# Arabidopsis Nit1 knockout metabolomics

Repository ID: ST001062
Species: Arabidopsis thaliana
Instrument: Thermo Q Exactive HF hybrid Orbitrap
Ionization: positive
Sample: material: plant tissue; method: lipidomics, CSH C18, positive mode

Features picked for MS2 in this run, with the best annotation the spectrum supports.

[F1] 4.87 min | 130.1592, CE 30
x = 74.0965 | relInt = 11.1 | annotation = C4H12N+; x = 86.0965 | relInt = 1.6; x = 88.1122 | relInt = 54.1 | annotation = C5H14N+; x = 130.1591 | relInt = 100.0 | annotation = C8H20N+ (precursor)
Interpretation: Composition C8H20N+; not identified further. Confidence 1.00.

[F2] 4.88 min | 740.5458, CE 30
x = 71.0857 | relInt = 9.7 | annotation = C5H11+; x = 81.0700 | relInt = 9.2 | annotation = C6H9+; x = 83.0856 | relInt = 7.6 | annotation = C6H11+; x = 85.1014 | relInt = 8.6 | annotation = C6H13+; x = 93.0700 | relInt = 1.8; x = 95.0856 | relInt = 14.1 | annotation = C7H11+; x = 97.1014 | relInt = 4.3 | annotation = C7H13+; x = 109.1013 | relInt = 8.3 | annotation = C8H13+; x = 111.1170 | relInt = 1.6; x = 123.1169 | relInt = 3.3; x = 137.1325 | relInt = 2.1; x = 137.8697 | relInt = 1.0; x = 221.2264 | relInt = 1.1; x = 239.2373 | relInt = 6.4 | annotation = C16H31O+; x = 313.2738 | relInt = 5.7 | annotation = C19H37O3+; x = 551.5040 | relInt = 100.0 | annotation = C35H67O4+; x = 599.5040 | relInt = 19.5
Interpretation: Level 3: PG 32:0 | C38H75O10P | [M+NH4]+.

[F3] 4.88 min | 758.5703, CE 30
x = 86.0965 | relInt = 8.5 | annotation = C5H12N+; x = 125.0000 | relInt = 4.5 | annotation = C2H6O4P+; x = 184.0735 | relInt = 100.0 | annotation = C5H15NO4P+; x = 758.5703 | relInt = 7.5 | annotation = C42H81NO8P+ (precursor)
Interpretation: Lipid PC 34:2 (C42H80NO8P, [M+H]+); chains and positions are not fixed. Confidence 0.99.
